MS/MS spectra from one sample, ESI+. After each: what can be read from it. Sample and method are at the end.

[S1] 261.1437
mz[102.0609] = 9, mz[132.1021] = 12 [C6H14NO2+], mz[197.1192] = 10, mz[198.1111] = 13 [C10H16NO3+ (loss of CH5NO2)], mz[198.1324] = 8
mz[204.1394] = 8, mz[242.1478] = 6, mz[243.1340] = 48 [C11H19N2O4+ (loss of H2O)], mz[244.1193] = 22 [C11H18NO5+ (loss of NH3)], mz[261.1458] = 100 [C11H21N2O5+ (precursor)]
Interpretation: C11H21N2O5+; most likely C11H20N2O5 as [M+H]+. No structure assigned. Confidence 0.92. RT 0.8 min.
Candidates for C11H20N2O5 [M+H]+, with the chance of each: gamma-Glutamylleucine, CC(C)CC(NC(=O)CCC(N)C(=O)O)C(=O)O 0.49 | none of these 0.51

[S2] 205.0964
mz[146.0604] = 7 [C9H8NO+ (loss of C2H5NO)], mz[188.0701] = 100 [C11H10NO2+ (loss of NH3)], mz[189.0723] = 12, mz[205.0978] = 32 [C11H13N2O2+ (precursor)]
Interpretation: Ion formula C11H13N2O2+; adduct and structure open. Confidence 1.00. RT 0.8 min.

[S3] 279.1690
mz[83.0439] = 11, mz[86.0808] = 9, mz[86.0952] = 59 [C5H12N+], mz[120.0817] = 13 [C8H10N+], mz[147.1158] = 10 [C11H15+]
mz[166.0853] = 37 [C9H12NO2+], mz[232.1138] = 12, mz[233.1287] = 9 [C13H17N2O2+ (loss of C2H6O)], mz[233.1643] = 9 [C14H21N2O+ (loss of CH2O2)], mz[279.1679] = 100 [C15H23N2O3+ (precursor)]
Interpretation: C15H23N2O3+; most likely C15H22N2O3 as [M+H]+. No structure assigned. Likely class: Carboxylic acids and derivatives. Confidence 0.94. RT 2.5 min.
Candidates for C15H22N2O3 [M+H]+, with the chance of each: H-Leu-Phe-OH, CC(C)CC(N)C(=O)NC(Cc1ccccc1)C(=O)O 0.18 | H-Ile-Phe, CCC(C)C(N)C(=O)NC(Cc1ccccc1)C(=O)O 0.07 | none of these 0.75

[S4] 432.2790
mz[89.0596] = 9 [C4H9O2+], mz[133.0833] = 10, mz[167.0705] = 7 [C9H11O3+], mz[177.1145] = 22, mz[239.1517] = 7
mz[279.1200] = 11, mz[327.1901] = 8, mz[415.2553] = 100 [C18H39O10+ (loss of NH3)], mz[416.2714] = 11, mz[432.2793] = 69 [C18H42NO10+ (precursor)]
Interpretation: Ion formula C18H42NO10+; adduct and structure open. Another ion of the same compound would help confirm this. Confidence 0.91. RT 2.6 min.

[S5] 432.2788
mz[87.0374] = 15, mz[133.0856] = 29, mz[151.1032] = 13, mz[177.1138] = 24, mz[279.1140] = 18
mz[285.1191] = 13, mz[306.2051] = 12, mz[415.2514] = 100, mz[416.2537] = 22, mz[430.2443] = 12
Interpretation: Not annotated. RT 2.6 min.

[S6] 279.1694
mz[86.0967] = 24 [C5H12N+], mz[120.0817] = 100 [C8H10N+], mz[128.0343] = 11 [C5H6NO3+], mz[132.1105] = 14, mz[161.0632] = 10
mz[183.1093] = 12, mz[221.1604] = 11, mz[233.1613] = 24, mz[244.1602] = 11, mz[279.1679] = 100 [C15H23N2O3+ (precursor)]
Interpretation: C15H23N2O3+; most likely C15H22N2O3 as [M+H]+. No structure assigned. Likely class: Carboxylic acids and derivatives. Confidence 0.95. RT 2.6 min.
Candidates for C15H22N2O3 [M+H]+, with the chance of each: H-Phe-Leu-OH, CC(C)CC(NC(=O)C(N)Cc1ccccc1)C(=O)O 0.08 | H-Ile-Phe, CCC(C)C(N)C(=O)NC(Cc1ccccc1)C(=O)O 0.04 | H-Leu-Phe-OH, CC(C)CC(N)C(=O)NC(Cc1ccccc1)C(=O)O 0.04 | 2-(6-aminohexanoylamino)-3-phenylpropanoic acid, NCCCCCC(=O)NC(Cc1ccccc1)C(=O)O (in silico) 0.03 | none of these 0.81

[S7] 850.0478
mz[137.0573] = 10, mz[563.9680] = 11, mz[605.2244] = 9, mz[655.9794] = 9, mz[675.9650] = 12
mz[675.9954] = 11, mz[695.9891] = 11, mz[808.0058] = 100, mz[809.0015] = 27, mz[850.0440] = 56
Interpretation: Unassigned. RT 2.7 min.

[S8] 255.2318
mz[95.0467] = 21, mz[137.1339] = 15, mz[153.1267] = 7 [C10H17O+], mz[179.0002] = 14, mz[200.1765] = 12
mz[219.2085] = 31, mz[220.2079] = 11, mz[237.2198] = 100 [C16H29O+ (loss of H2O)], mz[248.9957] = 15, mz[253.1366] = 10
Interpretation: C16H31O2+; most likely C16H30O2 as [M+H]+. No structure assigned. Confidence 0.96. RT 3.1 min.

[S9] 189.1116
mz[93.0710] = 2 [C7H9+ (loss of C2H8O4)], mz[97.1016] = 8 [C7H13+ (loss of C2H4O4)], mz[108.0907] = 2, mz[125.0975] = 20, mz[126.1039] = 3
mz[143.1073] = 2 [C8H15O2+ (loss of CH2O2)], mz[167.9622] = 3, mz[171.1020] = 10 [C9H15O3+ (loss of H2O)], mz[172.1032] = 2, mz[189.1117] = 100 [C9H17O4+ (precursor)]
Interpretation: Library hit: Azelaic acid; C9H16O4; [M+H]+; O=C(O)CCCCCCCC(=O)O. In shorthand, FA 9:1;O2. (Lipids and lipid-like molecules / Fatty Acyls). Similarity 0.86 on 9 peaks. RT 3.1 min.

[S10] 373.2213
mz[110.1025] = 8, mz[133.1059] = 7, mz[135.1169] = 19 [C10H15+], mz[147.0666] = 9, mz[175.1493] = 9 [C13H19+]
mz[191.1495] = 6, mz[193.1590] = 18 [C13H21O+], mz[194.1637] = 12, mz[211.1689] = 100 [C13H23O2+], mz[349.1789] = 6
Interpretation: C19H33O7+; most likely C19H32O7 as [M+H]+. No structure assigned. Confidence 0.91. RT 3.1 min.

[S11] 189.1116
mz[83.0843] = 4 [C6H11+], mz[97.1036] = 11, mz[107.0902] = 4, mz[125.0967] = 15 [C8H13O+ (loss of CH2O2 + H2O)], mz[141.9594] = 3
mz[149.1039] = 3, mz[167.9709] = 6, mz[171.1005] = 27 [C9H15O3+ (loss of H2O)], mz[172.1077] = 5, mz[189.1132] = 100 [C9H17O4+ (precursor)]
Interpretation: C9H17O4+; most likely C9H16O4 as [M+H]+. No structure assigned. Confidence 0.94. RT 3.1 min.
Candidates for C9H16O4 [M+H]+, with the chance of each: Azelaic acid, O=C(O)CCCCCCCC(=O)O 0.23 | none of these 0.77

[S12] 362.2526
mz[95.0861] = 6 [C7H11+], mz[251.2009] = 18 [C16H27O2+], mz[269.2083] = 6, mz[308.2234] = 15 [C18H30NO3+ (loss of 3 H2O)], mz[309.2217] = 9
mz[324.2159] = 6, mz[326.2312] = 100 [C18H32NO4+ (loss of 2 H2O)], mz[327.2333] = 18, mz[344.2402] = 6 [C18H34NO5+ (loss of H2O)], mz[362.2489] = 20 [C18H36NO6+ (precursor)]
Interpretation: C18H36NO6+; most likely C18H35NO6 as [M+H]+. No structure assigned. Likely class: Carboxylic acids and derivatives. Confidence 0.96. RT 3.2 min.
Candidates for C18H35NO6 [M+H]+, with the chance of each: O=C(O)CNC(=O)CCCCCCCC(O)C(O)CCCCCCO (in silico) 0.17 | none of these 0.83

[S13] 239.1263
mz[98.9792] = 17, mz[105.0330] = 37 [C7H5O+], mz[111.1141] = 10, mz[117.0908] = 17 [C6H13O2+], mz[147.0768] = 5
mz[163.0764] = 100 [C10H11O2+ (loss of C3H8O2)], mz[165.1261] = 15 [C11H17O+ (loss of C2H2O3)], mz[195.1017] = 8 [C11H15O3+ (loss of C2H4O)], mz[222.1559] = 14, mz[239.1300] = 26 [C13H19O4+ (precursor)]
Interpretation: C13H19O4+; most likely C13H18O4 as [M+H]+. No structure assigned. Likely class: Benzene and substituted derivatives. Confidence 0.94. RT 4.1 min.
Candidates for C13H18O4 [M+H]+, with the chance of each: 1-(2-hydroxypropoxy)propan-2-yl benzoate, CC(O)COCC(C)OC(=O)c1ccccc1 0.30 | 3-(3-hydroxypropoxy)propyl benzoate, O=C(OCCCOCCCO)c1ccccc1 0.12 | 2-(2-hydroxypropoxy)propyl benzoate, CC(O)COC(C)COC(=O)c1ccccc1 0.06 | 1-(1-hydroxypropan-2-yloxy)propan-2-yl benzoate, CC(CO)OCC(C)OC(=O)c1ccccc1 0.06 | 2-(1-hydroxypropan-2-yloxy)propyl benzoate, CC(CO)OC(C)COC(=O)c1ccccc1 0.03 | none of these 0.43

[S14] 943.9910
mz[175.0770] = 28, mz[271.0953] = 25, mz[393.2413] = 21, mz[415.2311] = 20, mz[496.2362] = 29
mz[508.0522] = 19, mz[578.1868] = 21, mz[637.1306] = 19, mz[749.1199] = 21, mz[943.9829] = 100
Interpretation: No annotation. RT 4.2 min.

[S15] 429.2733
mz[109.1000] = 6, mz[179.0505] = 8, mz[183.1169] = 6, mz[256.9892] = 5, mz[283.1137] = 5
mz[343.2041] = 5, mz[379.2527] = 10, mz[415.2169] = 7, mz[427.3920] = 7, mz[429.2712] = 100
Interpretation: Unassigned. RT 5.5 min.

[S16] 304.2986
mz[91.0530] = 9 [C7H7+], mz[123.0777] = 2, mz[149.0954] = 1, mz[212.2361] = 17 [C14H30N+ (loss of C7H8)], mz[213.1329] = 2
mz[213.2370] = 3, mz[229.1732] = 1, mz[270.8522] = 2, mz[284.2285] = 1, mz[304.2996] = 100 [C21H38N+ (precursor)]
Interpretation: Benzododecinium, CCCCCCCCCCCC[N+](C)(C)Cc1ccccc1 or a close isomer (C21H38N, [M]+). Confidence 0.90. RT 5.9 min.
Candidates for C21H38N [M]+, with the chance of each: Benzododecinium, CCCCCCCCCCCC[N+](C)(C)Cc1ccccc1 0.90 | none of these 0.10

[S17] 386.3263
mz[101.0609] = 6, mz[138.0916] = 6 [C8H12NO+], mz[144.1004] = 5 [C7H14NO2+], mz[174.9938] = 4, mz[199.1719] = 6
mz[272.2098] = 4, mz[327.2523] = 6 [C19H35O4+ (loss of C3H9N)], mz[361.2114] = 7, mz[382.1942] = 7, mz[386.3255] = 100 [C22H44NO4+ (precursor)]
Interpretation: [M+H]+ of CAR 15:0, C22H43NO4 (rule-based lipid annotation). Branching and the place of the chain on the backbone are not determined. RT 6.0 min.

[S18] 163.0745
mz[105.0334] = 30 [C7H5O+ (loss of C3H6O)], mz[135.9724] = 3, mz[145.0840] = 1, mz[163.0745] = 100 [C10H11O2+ (precursor)]
Interpretation: Ion formula C10H11O2+; adduct and structure open. May be an in-source fragment. Confidence 0.95. RT 6.1 min.

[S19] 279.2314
mz[91.0548] = 12 [C7H7+], mz[93.0707] = 21 [C7H9+], mz[95.0846] = 12 [C7H11+], mz[149.0249] = 19, mz[149.0935] = 11
mz[167.1053] = 22 [C10H15O2+], mz[219.2091] = 13 [C16H27+ (loss of C2H4O2)], mz[243.2081] = 12, mz[261.2206] = 38 [C18H29O+ (loss of H2O)], mz[279.2305] = 100 [C18H31O2+ (precursor)]
Interpretation: Ion formula C18H31O2+; adduct and structure open. Likely class: Fatty Acyls. Confidence 1.00. RT 6.3 min.

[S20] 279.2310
mz[93.0693] = 9 [C7H9+], mz[107.0855] = 9 [C8H11+], mz[149.0229] = 23, mz[149.0955] = 12 [C10H13O+], mz[153.0904] = 9 [C9H13O2+]
mz[167.1060] = 25 [C10H15O2+], mz[219.2090] = 17 [C16H27+ (loss of C2H4O2)], mz[243.2111] = 13 [C18H27+ (loss of 2 H2O)], mz[261.2197] = 19 [C18H29O+ (loss of H2O)], mz[279.2308] = 100 [C18H31O2+ (precursor)]
Interpretation: Ion formula C18H31O2+; adduct and structure open. Likely class: Fatty Acyls. Confidence 1.00. RT 6.3 min.

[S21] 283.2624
mz[121.1027] = 27, mz[123.1173] = 27 [C9H15+], mz[167.1427] = 32 [C11H19O+], mz[181.1587] = 49 [C12H21O+], mz[191.1744] = 43
mz[199.1632] = 26, mz[247.2429] = 55 [C18H31+ (loss of 2 H2O)], mz[265.2507] = 100 [C18H33O+ (loss of H2O)], mz[266.2515] = 25, mz[283.2621] = 46 [C18H35O2+ (precursor)]
Interpretation: Ion formula C18H35O2+; adduct and structure open. Confidence 1.00. RT 6.5 min.

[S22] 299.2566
mz[97.1000] = 17 [C7H13+], mz[109.1007] = 20 [C8H13+], mz[123.1164] = 14 [C9H15+], mz[149.1323] = 12 [C11H17+], mz[165.1238] = 13
mz[245.2249] = 20 [C18H29+ (loss of 3 H2O)], mz[263.2367] = 47 [C18H31O+ (loss of 2 H2O)], mz[281.2455] = 100 [C18H33O2+ (loss of H2O)], mz[282.2537] = 17, mz[299.2572] = 21 [C18H35O3+ (precursor)]
Interpretation: Ion formula C18H35O3+; adduct and structure open. Confidence 1.00. RT 6.5 min.

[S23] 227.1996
mz[107.0808] = 8, mz[109.1000] = 10 [C8H13+], mz[115.0795] = 7, mz[135.1155] = 13, mz[139.1111] = 8 [C9H15O+ (loss of C5H12O)]
mz[157.1223] = 9 [C9H17O2+ (loss of C5H10)], mz[185.1528] = 9 [C11H21O2+ (loss of C3H6)], mz[191.1801] = 45 [C14H23+ (loss of 2 H2O)], mz[209.1899] = 100 [C14H25O+ (loss of H2O)], mz[227.1972] = 37
Interpretation: C14H27O2+; most likely C14H26O2 as [M+H]+. No structure assigned. Confidence 0.93. RT 6.5 min.

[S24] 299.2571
mz[95.0844] = 15 [C7H11+], mz[97.1011] = 13 [C7H13+], mz[125.1325] = 17 [C9H17+], mz[163.1449] = 13, mz[263.2383] = 28 [C18H31O+ (loss of 2 H2O)]
mz[279.2283] = 12, mz[281.2483] = 100 [C18H33O2+ (loss of H2O)], mz[282.2495] = 23, mz[297.2456] = 14, mz[299.2591] = 18 [C18H35O3+ (precursor)]
Interpretation: Ion formula C18H35O3+; adduct and structure open. Confidence 0.99. RT 6.5 min.

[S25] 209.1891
mz[95.0860] = 6 [C7H11+], mz[97.0632] = 4, mz[99.0806] = 6 [C6H11O+], mz[107.0846] = 5 [C8H11+], mz[109.1020] = 4 [C8H13+]
mz[111.1162] = 6 [C8H15+ (loss of C6H10O)], mz[121.1022] = 4 [C9H13+ (loss of C5H12O)], mz[125.1310] = 5 [C9H17+ (loss of C5H8O)], mz[191.1784] = 39 [C14H23+ (loss of H2O)], mz[209.1879] = 100 [C14H25O+ (precursor)]
Interpretation: Ion formula C14H25O+; adduct and structure open. Confidence 1.00. RT 6.6 min.

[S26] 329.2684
mz[121.1029] = 9, mz[123.1161] = 7 [C9H15+], mz[135.1161] = 7 [C10H15+], mz[219.2100] = 47 [C16H27+], mz[237.2207] = 100 [C16H29O+ (loss of C3H8O3)]
mz[238.2235] = 20, mz[255.2308] = 26 [C16H31O2+ (loss of C3H6O2)], mz[311.2575] = 35 [C19H35O3+ (loss of H2O)], mz[312.2589] = 9, mz[329.2681] = 29 [C19H37O4+ (precursor)]
Interpretation: Ion formula C19H37O4+; adduct and structure open. May be an in-source fragment. Confidence 1.00. RT 6.8 min.

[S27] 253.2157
mz[95.0853] = 26 [C7H11+], mz[97.0992] = 23, mz[109.0992] = 23, mz[121.1040] = 18, mz[125.1315] = 36 [C9H17+]
mz[133.1019] = 18 [C10H13+], mz[188.0034] = 20, mz[217.1963] = 51 [C16H25+ (loss of 2 H2O)], mz[235.2045] = 100 [C16H27O+ (loss of H2O)], mz[236.2094] = 27
Interpretation: Ion formula C16H29O2+; adduct and structure open. May be an in-source fragment. Confidence 0.99. RT 6.8 min.

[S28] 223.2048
mz[109.1007] = 5 [C8H13+], mz[123.1144] = 7, mz[135.1158] = 6 [C10H15+ (loss of C5H12O)], mz[149.1417] = 5, mz[150.1357] = 5
mz[163.1466] = 6 [C12H19+ (loss of C3H8O)], mz[165.1649] = 4, mz[200.9706] = 5, mz[205.1945] = 36 [C15H25+ (loss of H2O)], mz[223.2038] = 100 [C15H27O+ (precursor)]
Interpretation: C15H27O+; most likely C15H26O as [M+H]+. No structure assigned. Confidence 0.96. RT 6.8 min.
Candidates for C15H26O [M+H]+, with the chance of each: gamma-Eudesmol, CC1=C2CC(C(C)(C)O)CCC2(C)CCC1 0.17 | Guaiol(-), CC1CCC(C(C)(C)O)CC2=C1CCC2C 0.06 | Eremoligenol, CC1CCC=C2CCC(C(C)(C)O)CC21C 0.05 | CC1C=C2CC(C(C)(C)O)CCC2(C)CC1 0.05 | none of these 0.67

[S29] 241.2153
mz[125.0962] = 13 [C8H13O+], mz[129.0912] = 12 [C7H13O2+], mz[139.1136] = 15, mz[149.1343] = 10, mz[171.1384] = 10 [C10H19O2+ (loss of C5H10)]
mz[185.1537] = 13 [C11H21O2+ (loss of C4H8)], mz[205.1944] = 63 [C15H25+ (loss of 2 H2O)], mz[223.2047] = 100 [C15H27O+ (loss of H2O)], mz[224.2085] = 14, mz[241.2170] = 42 [C15H29O2+ (precursor)]
Interpretation: C15H29O2+; most likely C15H28O2 as [M+H]+. No structure assigned. Confidence 0.93. RT 6.9 min.

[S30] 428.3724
mz[85.0269] = 11, mz[86.0319] = 1, mz[144.1090] = 2, mz[311.2951] = 20 [C20H39O2+], mz[312.2928] = 2
mz[324.3220] = 3, mz[369.2989] = 3 [C22H41O4+ (loss of C3H9N)], mz[391.2382] = 1, mz[410.4343] = 1, mz[428.3720] = 100 [C25H50NO4+ (precursor)]
Interpretation: Ion formula C25H50NO4+; adduct and structure open. Confidence 0.94. RT 7.0 min.

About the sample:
Organism: Homo sapiens
Mass spectrometer: maXis
Preparation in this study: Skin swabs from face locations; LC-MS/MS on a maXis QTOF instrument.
Material: facial skin swab
Treatment: Colgate facial cleanser
Time: day 14, 88 hours after use
Title: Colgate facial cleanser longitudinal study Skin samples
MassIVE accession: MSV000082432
